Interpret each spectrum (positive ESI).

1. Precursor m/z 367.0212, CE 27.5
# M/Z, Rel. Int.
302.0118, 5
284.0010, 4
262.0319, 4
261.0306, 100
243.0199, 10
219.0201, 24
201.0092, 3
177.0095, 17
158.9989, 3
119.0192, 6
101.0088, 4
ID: Not annotated.

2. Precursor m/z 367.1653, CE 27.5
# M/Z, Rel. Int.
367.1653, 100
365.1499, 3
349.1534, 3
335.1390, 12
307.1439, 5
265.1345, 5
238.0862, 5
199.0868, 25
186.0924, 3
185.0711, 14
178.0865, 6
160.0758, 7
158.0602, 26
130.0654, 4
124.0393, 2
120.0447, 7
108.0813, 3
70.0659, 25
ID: Fragments: 199.0868 C12H11N2O+, 185.0711 C11H9N2O+, 158.0602 C10H8NO+, 70.0659 C4H8N+. Ion C21H23N2O4+, likely [M+H]+ of C21H22N2O4; structure open.
Candidates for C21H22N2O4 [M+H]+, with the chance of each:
COC(=O)C1=COC(C)C2CN3Cc4c([nH]c5ccccc5c4=O)C3CC12, p=29%
COC(=O)C1=COC(C)C2CN3C=CC4(Nc5ccccc5C4=O)C3CC12 (in silico), p=9%
none of these, p=62%

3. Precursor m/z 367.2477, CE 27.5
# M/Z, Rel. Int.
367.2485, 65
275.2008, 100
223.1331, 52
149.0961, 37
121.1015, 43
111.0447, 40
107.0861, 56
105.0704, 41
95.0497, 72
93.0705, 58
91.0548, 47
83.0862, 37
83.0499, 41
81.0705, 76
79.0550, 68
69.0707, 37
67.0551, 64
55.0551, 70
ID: Fragment formulas: 275.2008 C18H27O2+, 95.0497 C6H7O+, 81.0705 C6H9+, 55.0551 C4H7+. Ion formula C21H35O5+; adduct and structure open.

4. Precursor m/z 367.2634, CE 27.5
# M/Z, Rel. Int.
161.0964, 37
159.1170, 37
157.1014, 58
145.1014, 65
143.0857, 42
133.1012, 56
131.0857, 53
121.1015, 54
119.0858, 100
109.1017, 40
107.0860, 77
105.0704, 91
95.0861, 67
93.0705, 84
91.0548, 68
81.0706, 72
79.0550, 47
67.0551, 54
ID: Fragment formulas: 119.0858 C9H11+, 105.0704 C8H9+, 93.0705 C7H9+. Ion formula C25H35O2+; adduct and structure open.
Candidates, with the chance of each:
CC(C=O)=CC=CC=C(C)C=CC=C(C)C=CC1C(C)=CC(O)CC1(C)C as [M+H]+, p=19%
CC(C=O)=CC=CC=C(C)C=CC=C(C)C=CC1(O)C(C)(C)CCCC1(C)O as [M+H-H2O]+, p=8%
none of these, p=73%

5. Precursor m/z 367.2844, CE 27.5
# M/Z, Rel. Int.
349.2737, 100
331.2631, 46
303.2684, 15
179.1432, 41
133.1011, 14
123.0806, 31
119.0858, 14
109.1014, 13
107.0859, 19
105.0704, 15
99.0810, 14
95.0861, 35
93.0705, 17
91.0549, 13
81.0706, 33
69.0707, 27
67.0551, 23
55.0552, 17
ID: Peaks explained: 349.2737 C22H37O3+, 331.2631 C22H35O2+, 179.1432 C12H19O+, 95.0861 C7H11+. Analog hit: FA 18:2;O3 | [M+H-H2O]+ | delta +56.0626 | +C4H8. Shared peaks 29, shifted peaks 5. Ion formula C22H39O4+. The link is tentative.

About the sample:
Source given for the study: Nyssa sinensis
MS platform: Q Exactive
Study: Reference metabolome of Nyssa sinensis, several tissues, redundant spectra removed
